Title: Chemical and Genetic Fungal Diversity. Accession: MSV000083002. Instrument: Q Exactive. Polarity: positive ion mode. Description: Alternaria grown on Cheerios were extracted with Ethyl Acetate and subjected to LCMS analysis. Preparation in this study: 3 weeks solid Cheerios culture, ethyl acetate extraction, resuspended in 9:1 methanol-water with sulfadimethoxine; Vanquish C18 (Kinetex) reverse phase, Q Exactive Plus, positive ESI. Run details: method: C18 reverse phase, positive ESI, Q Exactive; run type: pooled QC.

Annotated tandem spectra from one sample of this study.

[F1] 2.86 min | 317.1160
317.1156 (357) C13H21N2O5S+ precursor
299.1045 (115) C13H19N2O4S+ (loss of H2O)
284.1100 (91)
276.1079 (62)
275.1055 (784) C11H19N2O4S+ (loss of C2H2O)
272.0807 (174)
271.1102 (225) C12H19N2O3S+ (loss of CH2O2)
271.0484 (65)
258.0789 (68) C11H16NO4S+ (loss of C2H5NO)
253.0376 (90)
229.1003 (324) C10H17N2O2S+ (loss of C3H4O3)
216.1223 (64) C10H18NO4+ (loss of C3H3NOS)
188.0736 (999) C8H14NO2S+ (loss of C5H7NO3)
186.0581 (154) C8H12NO2S+ (loss of C5H9NO3)
183.1012 (113) C10H15O3+ (loss of C3H6N2O2S)
157.1332 (195) C8H17N2O+ (loss of C5H4O4S)
156.1016 (732) C8H14NO2+ (loss of C5H7NO3S)
154.0858 (120) C8H12NO2+ (loss of C5H9NO3S)
130.0498 (82) C5H8NO3+ (loss of C8H13NO2S)
123.1166 (237) C9H15+ (loss of C4H6N2O5S)
116.1068 (432) C6H14NO+
112.0390 (78) C5H6NO2+
102.0912 (238) C5H12NO+
88.0392 (147) C3H6NO2+
86.0962 (328) C5H12N+
86.0599 (178) C4H8NO+
81.0697 (62) C6H9+
76.0756 (73) C3H10NO+
-> Likely formula C13H20N2O5S ([M+H]+, ion C13H21N2O5S+).

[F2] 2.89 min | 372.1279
338.0943 (88)
337.0909 (721) C16H17O8+ (loss of H2O + NH3)
323.0756 (222) C15H15O8+ (loss of CH7NO)
320.0839 (95)
319.0805 (999) C16H15O7+ (loss of 2 H2O + NH3)
305.0648 (857) C15H13O7+ (loss of CH9NO2)
301.0703 (84) C16H13O6+ (loss of H9NO3)
293.1013 (144) C15H17O6+ (loss of CH5NO3)
291.0855 (81) C15H15O6+ (loss of CH7NO3)
287.0545 (272) C15H11O6+ (loss of CH11NO3)
277.0704 (115) C14H13O6+ (loss of C2H9NO3)
275.0909 (212) C15H15O5+ (loss of CH7NO4)
269.0442 (86) C15H9O5+ (loss of CH13NO4)
263.0546 (500) C13H11O6+ (loss of C3H11NO3)
261.0753 (390) C14H13O5+ (loss of C2H9NO4)
259.0595 (222) C14H11O5+ (loss of C2H11NO4)
247.0961 (113) C14H15O4+ (loss of C2H7NO5)
246.0516 (213) C13H10O5+•
245.0440 (170) C13H9O5+ (loss of C3H13NO4)
243.0647 (512) C14H11O4+ (loss of C2H11NO5)
221.0441 (99) C11H9O5+ (loss of C5H13NO4)
219.0648 (202) C12H11O4+ (loss of C4H11NO5)
191.0699 (408) C11H11O3+ (loss of C5H11NO6)
183.1013 (91) C10H15O3+ (loss of C6H7NO6)
147.0649 (209) C6H11O4+
129.0544 (148) C6H9O3+
111.0439 (86) C6H7O2+
101.0596 (98) C5H9O2+
-> Likely formula C16H18O9 ([M+NH4]+, ion C16H22NO9+).

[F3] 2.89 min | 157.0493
157.0492 (999) C7H9O4+ precursor
140.0420 (10)
139.1114 (12)
139.0750 (17)
139.0387 (173) C7H7O3+ (loss of H2O)
128.1067 (42)
121.1010 (7)
115.0387 (61) C5H7O3+ (loss of C2H2O)
111.0802 (14)
111.0439 (9)
98.0315 (8)
97.0646 (22)
97.0282 (211) C5H5O2+ (loss of C2H4O2)
96.0159 (12)
95.0853 (8)
95.0489 (36) C6H7O+ (loss of CH2O3)
95.0125 (324) C5H3O2+ (loss of C2H6O2)
93.0697 (11)
86.0962 (14)
83.0853 (17)
83.0489 (9)
81.0698 (10)
71.0490 (25) C4H7O+ (loss of C3H2O3)
69.0698 (17) C5H9+ (loss of C2O4)
58.0653 (14)
55.0544 (8)
53.0023 (8)
-> Ion formula C7H9O4+; adduct and structure open.

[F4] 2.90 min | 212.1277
212.1276 (999) C11H18NO3+ precursor
195.0915 (154)
195.0649 (164)
194.1167 (31) C11H16NO2+ (loss of H2O)
185.1169 (51) C10H17O3+ (loss of HCN)
184.1328 (31) C10H18NO2+ (loss of CO)
181.1049 (31)
180.1015 (503) C10H14NO2+ (loss of CH4O)
170.0807 (44) C8H12NO3+ (loss of C3H6)
167.1063 (73) C10H15O2+ (loss of CH3NO)
167.0700 (19)
156.0651 (58) C7H10NO3+ (loss of C4H8)
153.0543 (29) C8H9O3+ (loss of C3H9N)
152.1066 (115) C9H14NO+ (loss of C2H4O2)
140.0339 (35) C6H6NO3+ (loss of C5H12)
139.0751 (17)
139.0388 (26) C7H7O3+ (loss of C4H11N)
135.0800 (18)
135.0438 (23) C8H7O2+ (loss of C3H11NO)
129.0543 (23) C6H9O3+ (loss of C5H9N)
128.0703 (24) C6H10NO2+ (loss of C5H8O)
128.0339 (17)
127.0387 (23) C6H7O3+ (loss of C5H11N)
107.0853 (19)
86.0962 (27) C5H12N+ (loss of C6H6O3)
85.0646 (25) C5H9O+ (loss of C6H9NO2)
70.0651 (17)
57.0701 (120) C4H9+ (loss of C7H9NO3)
-> Likely formula C11H17NO3 ([M+H]+, ion C11H18NO3+).

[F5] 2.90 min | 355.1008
337.0901 (150) C16H17O8+ (loss of H2O)
320.0846 (72)
319.0804 (654) C16H15O7+ (loss of 2 H2O)
305.0647 (704) C15H13O7+ (loss of CH6O2)
301.0697 (77) C16H13O6+ (loss of 3 H2O)
293.1013 (152) C15H17O6+ (loss of CH2O3)
287.0543 (326) C15H11O6+ (loss of CH8O3)
277.0700 (130) C14H13O6+ (loss of C2H6O3)
275.0908 (255) C15H15O5+ (loss of CH4O4)
269.0437 (129) C15H9O5+ (loss of CH10O4)
263.0544 (251) C13H11O6+ (loss of C3H8O3)
261.0752 (766) C14H13O5+ (loss of C2H6O4)
259.0596 (291) C14H11O5+ (loss of C2H8O4)
247.0956 (71) C14H15O4+ (loss of C2H4O5)
246.0515 (340) C13H10O5+•
245.0437 (274) C13H9O5+ (loss of C3H10O4)
244.0683 (79)
243.0647 (920) C14H11O4+ (loss of C2H8O5)
233.0803 (136) C13H13O4+ (loss of C3H6O5)
231.0648 (93) C13H11O4+ (loss of C3H8O5)
219.0647 (271) C12H11O4+ (loss of C4H8O5)
217.0850 (90) C13H13O3+ (loss of C3H6O6)
215.0698 (133) C13H11O3+ (loss of C3H8O6)
213.0542 (165) C13H9O3+ (loss of C3H10O6)
192.0735 (72)
191.0698 (999) C11H11O3+ (loss of C5H8O6)
187.0750 (73) C12H11O2+ (loss of C4H8O7)
183.1012 (122) C10H15O3+ (loss of C6H4O6)
-> Ion formula C16H19O9+; adduct and structure open.

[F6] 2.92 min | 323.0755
323.0744 (61) C15H15O8+ precursor
305.1001 (58)
305.0653 (317) C15H13O7+ (loss of H2O)
287.0540 (58) C15H11O6+ (loss of 2 H2O)
277.1534 (83)
277.0703 (80) C14H13O6+ (loss of CH2O2)
273.0639 (90)
264.0580 (85)
263.0544 (999) C13H11O6+ (loss of C2H4O2)
261.0750 (92) C14H13O5+ (loss of CH2O3)
259.0596 (82) C14H11O5+ (loss of CH2O2 + H2O)
245.0441 (91) C13H9O5+ (loss of C2H6O3)
243.0646 (112) C14H11O4+ (loss of CH4O4)
235.0595 (65) C12H11O5+ (loss of C3H4O3)
233.0801 (98) C13H13O4+ (loss of C2H2O4)
221.0438 (479) C11H9O5+ (loss of C4H6O3)
220.0681 (59)
219.0646 (766) C12H11O4+ (loss of C3H4O4)
202.1069 (74)
200.1459 (107)
193.0491 (125) C10H9O4+ (loss of C5H6O4)
191.0697 (163) C11H11O3+ (loss of C4H4O5)
183.1012 (104)
177.1018 (58)
151.0387 (55) C8H7O3+ (loss of C7H8O5)
123.1165 (88)
116.1067 (110)
81.0697 (60) C6H9+
-> Ion formula C15H15O8+; adduct and structure open.

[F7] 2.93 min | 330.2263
330.2268 (657) C17H32NO5+ precursor
313.2149 (56)
295.2042 (48)
273.0641 (41)
199.0958 (43) C10H15O4+ (loss of C7H17NO)
191.1792 (39)
189.1635 (42) C14H21+ (loss of C3H11NO5)
183.1012 (134) C10H15O3+ (loss of C7H17NO2)
157.0492 (33)
142.1223 (41) C8H16NO+ (loss of C9H16O4)
141.0545 (47) C7H9O3+ (loss of C10H23NO2)
135.1165 (31)
123.1165 (311) C9H15+
123.0438 (51) C7H7O2+
121.1009 (37)
116.1067 (999) C6H14NO+
115.0387 (60) C5H7O3+
109.1010 (112) C8H13+
108.0806 (29)
107.0853 (34)
102.0911 (87) C5H12NO+
95.0853 (51) C7H11+
95.0488 (53) C6H7O+
86.0961 (27)
84.0806 (44) C5H10N+
81.0697 (103) C6H9+
76.0755 (101) C3H10NO+
67.0543 (27)
-> Likely formula C17H31NO5 ([M+H]+, ion C17H32NO5+). Class: Fatty Acyls.
Possible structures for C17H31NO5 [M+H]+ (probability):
  COCCN1C(C)(C)CC(OC(=O)CCCC(=O)O)CC1(C)C (in silico) 0.09
  COCCN1C(C)(C)CC(OC(=O)CCC(=O)OC)CC1(C)C (in silico) 0.06
  something else 0.85

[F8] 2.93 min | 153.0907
153.0905 (245) C9H13O2+ precursor
135.0800 (132) C9H11O+ (loss of H2O)
135.0438 (36)
125.0957 (36)
125.0594 (32)
112.0469 (50)
111.0798 (21)
111.0437 (999) C6H7O2+ (loss of C3H6)
110.0598 (59)
108.0886 (21)
107.0852 (345) C8H11+ (loss of CH2O2)
107.0489 (92) C7H7O+ (loss of C2H6O)
93.0696 (31)
93.0333 (67) C6H5O+ (loss of C3H8O)
83.0489 (110) C5H7O+ (loss of C4H6O)
81.0697 (51) C6H9+ (loss of C3H4O2)
79.0540 (150) C6H7+ (loss of C3H6O2)
67.0542 (276) C5H7+ (loss of C4H6O2)
-> Ion formula C9H13O2+; adduct and structure open.

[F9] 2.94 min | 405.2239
405.2240 (999) C21H34NaO6+ precursor
388.2165 (126)
387.2131 (839) C21H32NaO5+ (loss of H2O)
362.1889 (40)
341.2085 (34) C20H30NaO3+ (loss of CH2O2 + H2O)
265.1768 (28)
258.0915 (36)
248.1694 (26)
247.1663 (262) C14H24NaO2+ (loss of C7H10O4)
190.0627 (17)
180.0876 (28)
163.0362 (27)
102.0911 (17)
-> Likely formula C21H34O6 ([M+Na]+, ion C21H34NaO6+).

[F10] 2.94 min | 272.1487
272.1468 (50) C13H22NO5+ precursor
255.1220 (439) C13H19O5+ (loss of NH3)
254.1410 (46)
245.1206 (74)
244.1173 (999) C11H18NO5+ (loss of C2H4)
237.1115 (346) C13H17O4+ (loss of H2O + NH3)
227.1100 (63)
226.1068 (910) C11H16NO4+ (loss of C2H6O)
219.1010 (432) C13H15O3+ (loss of 2 H2O + NH3)
209.1167 (483) C12H17O3+ (loss of CH5NO2)
201.0905 (170) C13H13O2+ (loss of H9NO3)
195.0985 (126)
192.1097 (43)
191.1062 (637) C12H15O2+ (loss of CH7NO3)
184.0965 (76) C9H14NO3+ (loss of C4H8O2)
177.0903 (76) C11H13O2+ (loss of C2H9NO3)
173.0957 (427) C12H13O+ (loss of CH9NO4)
166.0575 (68)
163.1111 (58) C11H15O+ (loss of C2H7NO4)
163.0723 (296)
159.0801 (97) C11H11O+ (loss of C2H11NO4)
149.0957 (63) C10H13O+ (loss of C3H9NO4)
147.1165 (58) C11H15+ (loss of C2H7NO5)
145.1008 (77) C11H13+ (loss of C2H9NO5)
138.0910 (80)
131.0852 (71) C10H11+ (loss of C3H11NO5)
128.0703 (123)
99.0438 (97) C5H7O2+ (loss of C8H15NO3)
-> Ion formula C13H22NO5+; adduct and structure open.

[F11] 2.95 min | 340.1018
324.0791 (25)
323.0753 (216) C15H15O8+ (loss of NH3)
306.0681 (98)
305.0647 (898) C15H13O7+ (loss of H2O + NH3)
281.0649 (21)
279.1165 (107)
264.0578 (94)
263.0544 (999) C13H11O6+ (loss of C2H7NO2)
261.0752 (36)
249.1064 (91)
245.0443 (32)
235.0595 (31)
221.0438 (232) C11H9O5+ (loss of C4H9NO3)
220.0680 (34)
219.0647 (395) C12H11O4+ (loss of C3H7NO4)
217.0803 (63)
193.0492 (53) C10H9O4+ (loss of C5H9NO4)
191.0699 (42) C11H11O3+ (loss of C4H7NO5)
116.0703 (74)
-> Ion formula C15H18NO8+; adduct and structure open.

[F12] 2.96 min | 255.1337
255.1337 (999) C12H19N2O4+ precursor
238.1069 (140) C12H16NO4+ (loss of NH3)
237.1111 (59)
227.1386 (137) C11H19N2O3+ (loss of CO)
219.1012 (95)
214.0411 (26)
211.1437 (21) C11H19N2O2+ (loss of CO2)
211.1154 (25)
210.1121 (415) C11H16NO3+ (loss of CH3NO)
209.1291 (79)
209.1153 (63)
201.0905 (30)
198.1121 (189) C10H16NO3+ (loss of C2H3NO)
198.0632 (56) C8H10N2O4+•
191.1063 (181)
182.1172 (50) C10H16NO2+ (loss of C2H3NO2)
180.1015 (52) C10H14NO2+ (loss of C2H5NO2)
177.0906 (30) C11H13O2+ (loss of CH6N2O2)
173.0957 (85)
164.1065 (33) C10H14NO+ (loss of C2H5NO3)
163.1113 (23) C11H15O+ (loss of CH4N2O3)
150.1274 (34) C10H16N+ (loss of C2H3NO4)
145.1009 (32) C11H13+ (loss of CH6N2O4)
142.0496 (56) C6H8NO3+ (loss of C6H11NO)
138.1275 (21) C9H16N+ (loss of C3H3NO4)
100.0391 (24) C4H6NO2+ (loss of C8H13NO2)
99.0438 (26) C5H7O2+ (loss of C7H12N2O2)
86.0963 (21) C5H12N+ (loss of C7H7NO4)
-> Likely formula C12H18N2O4 ([M+H]+, ion C12H19N2O4+).

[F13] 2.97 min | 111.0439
111.0439 (708) C6H7O2+ precursor
96.0090 (21)
95.0126 (21)
94.0285 (45)
93.0697 (70)
93.0333 (239) C6H5O+ (loss of H2O)
92.0493 (42)
91.0541 (21)
87.0039 (151)
84.0444 (25)
83.0490 (397) C5H7O+ (loss of CO)
82.0650 (28)
69.0698 (97)
69.0335 (40)
68.0575 (52)
68.0495 (118)
67.0542 (999) C5H7+ (loss of CO2)
65.0386 (273) C5H5+ (loss of CH2O2)
55.0545 (170) C4H7+ (loss of C2O2)
55.0181 (53) C3H3O+ (loss of C3H4O)
-> Ion formula C6H7O2+; adduct and structure open.

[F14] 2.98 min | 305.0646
305.0642 (44) C15H13O7+ precursor
287.0907 (22)
281.0646 (24)
264.0579 (46)
263.0545 (668) C13H11O6+ (loss of C2H2O)
245.0439 (81) C13H9O5+ (loss of C2H4O2)
243.0646 (28)
235.0595 (82) C12H11O5+ (loss of C3H2O2)
225.1089 (24)
222.0472 (54)
221.0439 (819) C11H9O5+ (loss of C4H4O2)
220.0680 (72)
219.0647 (999) C12H11O4+ (loss of C3H2O3)
217.0491 (45) C12H9O4+ (loss of C3H4O3)
203.0334 (23)
193.0491 (250) C10H9O4+ (loss of C5H4O3)
191.0699 (189) C11H11O3+ (loss of C4H2O4)
181.0829 (43)
163.0726 (50)
123.1166 (21)
114.0628 (31)
113.0594 (357)
102.0911 (29)
-> Ion formula C15H13O7+; adduct and structure open.

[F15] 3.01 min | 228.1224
228.1221 (117) C11H18NO4+ precursor
210.1119 (448) C11H16NO3+ (loss of H2O)
209.1165 (103)
209.0810 (72)
191.1063 (82)
183.1010 (58) C10H15O3+ (loss of CH3NO)
183.0648 (79) C9H11O4+ (loss of C2H7N)
168.1012 (162) C9H14NO2+ (loss of C2H4O2)
168.0739 (211)
167.1057 (51) C10H15O2+ (loss of CH3NO2)
167.0700 (999) C9H11O3+ (loss of C2H7NO)
165.0884 (206)
163.1114 (100)
163.0749 (100) C10H11O2+ (loss of CH7NO2)
151.0746 (152) C9H11O2+ (loss of C2H7NO2)
149.0960 (68) C10H13O+ (loss of CH5NO3)
145.1011 (64)
141.0545 (57) C7H9O3+ (loss of C4H9NO)
139.0389 (80) C7H7O3+ (loss of C4H11NO)
135.0803 (66) C9H11O+ (loss of C2H7NO3)
121.1010 (51) C9H13+ (loss of C2H5NO4)
121.0281 (65) C7H5O2+ (loss of C4H13NO2)
109.0283 (63) C6H5O2+ (loss of C5H13NO2)
107.0854 (74) C8H11+ (loss of C3H7NO4)
99.0439 (79) C5H7O2+ (loss of C6H11NO2)
97.0647 (124) C6H9O+ (loss of C5H9NO3)
86.0963 (75)
69.0698 (73) C5H9+ (loss of C6H9NO4)
-> Ion formula C11H18NO4+; adduct and structure open.

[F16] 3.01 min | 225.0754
225.0753 (999) C11H13O5+ precursor
207.1000 (40)
207.0648 (117) C11H11O4+ (loss of H2O)
189.0906 (37)
184.0950 (40)
183.1009 (81)
179.0700 (66) C10H11O3+ (loss of CH2O2)
171.0801 (45)
166.0857 (37)
165.0897 (20)
165.0543 (170) C9H9O3+ (loss of C2H4O2)
163.0725 (112)
161.0957 (51)
152.0703 (32)
147.0803 (21) C10H11O+ (loss of CH2O4)
147.0437 (18) C9H7O2+ (loss of C2H6O3)
145.0645 (31) C10H9O+ (loss of CH4O4)
139.0751 (28) C8H11O2+ (loss of C3H2O3)
137.0595 (71) C8H9O2+ (loss of C3H4O3)
136.0473 (16)
135.0438 (341) C8H7O2+ (loss of C3H6O3)
133.0646 (96) C9H9O+ (loss of C2H4O4)
123.0803 (16) C8H11O+ (loss of C3H2O4)
123.0439 (20) C7H7O2+ (loss of C4H6O3)
109.0646 (49) C7H9O+ (loss of C4H4O4)
105.0333 (31) C7H5O+ (loss of C4H8O4)
97.0647 (22) C6H9O+ (loss of C5H4O4)
95.0490 (16) C6H7O+ (loss of C5H6O4)
-> Likely formula C11H12O5 ([M+H]+, ion C11H13O5+).

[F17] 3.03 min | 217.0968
207.0648 (89)
199.0859 (54) C12H11N2O+ (loss of H2O)
189.0542 (257)
176.0899 (39)
175.0863 (573) C10H11N2O+ (loss of C2H2O)
171.0916 (53) C11H11N2+ (loss of CH2O2)
161.0593 (20)
158.0597 (192) C10H8NO+ (loss of C2H5NO)
157.0757 (202) C10H9N2+ (loss of C2H4O2)
130.0649 (117) C9H8N+ (loss of C3H5NO2)
121.1009 (24)
118.0649 (290) C8H8N+ (loss of C4H5NO2)
101.0424 (22)
100.0391 (999) C4H6NO2+ (loss of C8H7N)
72.0443 (237) C3H6NO+ (loss of C9H7NO)
-> Ion formula C12H13N2O2+; adduct and structure open. Class: Indoles and derivatives.

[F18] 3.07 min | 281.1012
263.2360 (24)
263.0910 (57) C14H15O5+ (loss of H2O)
262.0788 (71)
258.0911 (132)
246.0839 (79)
245.2253 (29)
245.0803 (999) C14H13O4+ (loss of 2 H2O)
244.0681 (48)
237.0586 (23)
227.0695 (33)
220.0685 (31)
219.1011 (133) C13H15O3+ (loss of CH2O3)
219.0675 (28)
218.0893 (23)
217.0855 (173) C13H13O3+ (loss of CH2O2 + H2O)
203.0698 (33)
199.0748 (22)
192.0735 (54)
191.0699 (34)
189.0907 (59) C12H13O2+ (loss of C2H4O4)
177.0905 (32)
175.0387 (45) C10H7O3+ (loss of C4H10O3)
109.1010 (24)
97.1010 (47) C7H13+ (loss of C7H4O6)
95.0853 (34)
83.0853 (40) C6H11+ (loss of C8H6O6)
81.0697 (33)
69.0698 (37)
-> Likely formula C14H16O6 ([M+H]+, ion C14H17O6+).

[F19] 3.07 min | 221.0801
221.0802 (999) C12H13O4+ precursor
203.0694 (71) C12H11O3+ (loss of H2O)
202.1059 (36)
193.0856 (108) C11H13O3+ (loss of CO)
193.0493 (39) C10H9O4+ (loss of C2H4)
191.0700 (43) C11H11O3+ (loss of CH2O)
185.0594 (105) C12H9O2+ (loss of 2 H2O)
181.0854 (58)
179.0696 (40) C10H11O3+ (loss of C2H2O)
178.1222 (40)
177.0543 (40) C10H9O3+ (loss of C2H4O)
175.1110 (34)
175.0751 (75) C11H11O2+ (loss of CH2O2)
169.0330 (50)
165.0543 (40) C9H9O3+ (loss of C3H4O)
163.0749 (34) C10H11O2+ (loss of C2H2O2)
161.0596 (45) C10H9O2+ (loss of C2H4O2)
153.0904 (40)
151.0740 (42)
149.0595 (64) C9H9O2+ (loss of C3H4O2)
147.0805 (36) C10H11O+ (loss of C2H2O3)
135.0802 (36) C9H11O+ (loss of C3H2O3)
135.0437 (42) C8H7O2+ (loss of C4H6O2)
133.0647 (41) C9H9O+ (loss of C3H4O3)
120.0442 (117)
111.0439 (465) C6H7O2+ (loss of C6H6O2)
83.0490 (43) C5H7O+ (loss of C7H6O3)
69.0335 (271) C4H5O+ (loss of C8H8O3)
-> Ion formula C12H13O4+; adduct and structure open.

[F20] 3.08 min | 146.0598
146.0597 (545) C9H8NO+ precursor
119.0852 (44)
119.0683 (63)
118.0649 (999) C8H8N+ (loss of CO)
117.0697 (22)
91.0540 (69) C7H7+ (loss of C2HNO)
-> Ion formula C9H8NO+; adduct and structure open.

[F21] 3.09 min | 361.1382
343.1525 (149)
343.1266 (77)
333.1431 (211) C17H21N2O5+ (loss of CO)
321.0957 (99)
315.1320 (132)
302.1218 (64)
301.1174 (552) C16H17N2O4+ (loss of C2H4O2)
283.1069 (416) C16H15N2O3+ (loss of C2H6O3)
274.1264 (111)
273.1228 (999) C15H17N2O3+ (loss of C3H4O3)
255.1124 (427) C15H15N2O2+ (loss of C3H6O4)
229.1183 (70) C10H17N2O4+ (loss of C8H4O2)
227.1181 (129) C14H15N2O+ (loss of C4H6O5)
213.1027 (63) C13H13N2O+ (loss of C5H8O5)
201.1231 (336)
200.0938 (75)
199.1238 (65)
178.0861 (79) C10H12NO2+ (loss of C8H9NO4)
170.0595 (95) C11H8NO+ (loss of C7H13NO5)
163.0724 (106)
151.0725 (105)
139.0388 (92) C7H7O3+
123.0439 (56) C7H7O2+
109.1010 (66) C8H13+
86.0962 (206) C5H12N+
81.0334 (118) C5H5O+
72.0808 (54) C4H10N+
70.0651 (70) C4H8N+
-> Likely formula C18H20N2O6 ([M+H]+, ion C18H21N2O6+).
Possible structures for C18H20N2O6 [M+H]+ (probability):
  CC1=C(CCC(=O)O)C(=Cc2[nH]c(C=O)c(C)c2CCC(=O)O)NC1=O (in silico) 0.09
  Cc1c(-c2[nH]c(C=O)c(CCC(=O)O)c2C)[nH]c(C=O)c1CCC(=O)O (in silico) 0.03
  Cc1c(C=O)[nH]c(-c2[nH]c(C=O)c(C)c2CCC(=O)O)c1CCC(=O)O (in silico) 0.03
  something else 0.85

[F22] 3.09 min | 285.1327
285.1325 (296) C14H21O6+ precursor
267.1225 (301) C14H19O5+ (loss of H2O)
253.1066 (82) C13H17O5+ (loss of CH4O)
249.1116 (193) C14H17O4+ (loss of 2 H2O)
245.1283 (62)
236.0994 (70)
235.0959 (999) C13H15O4+ (loss of CH6O2)
225.1115 (158) C12H17O4+ (loss of C2H4O2)
221.1167 (178) C13H17O3+ (loss of CH2O2 + H2O)
218.0886 (61)
217.0854 (839) C13H13O3+ (loss of CH8O3)
207.1011 (411) C12H15O3+ (loss of C2H6O3)
199.0751 (177) C13H11O2+ (loss of CH10O4)
191.1063 (159) C12H15O2+ (loss of C2H6O4)
190.0940 (67)
189.0906 (996) C12H13O2+ (loss of C2H8O4)
179.1062 (254) C11H15O2+ (loss of C3H6O4)
175.0748 (221) C11H11O2+ (loss of C3H10O4)
173.0957 (49) C12H13O+ (loss of C2H8O5)
171.0799 (180) C12H11O+ (loss of C2H10O5)
161.0956 (202) C11H13O+ (loss of C3H8O5)
153.0543 (371) C8H9O3+ (loss of C6H12O3)
147.0801 (107) C10H11O+ (loss of C4H10O5)
143.0851 (70) C11H11+ (loss of C3H10O6)
139.0387 (208) C7H7O3+ (loss of C7H14O3)
111.0438 (62) C6H7O2+ (loss of C8H14O4)
99.0438 (107) C5H7O2+ (loss of C9H14O4)
97.0646 (146) C6H9O+ (loss of C8H12O5)
-> Likely formula C14H20O6 ([M+H]+, ion C14H21O6+).
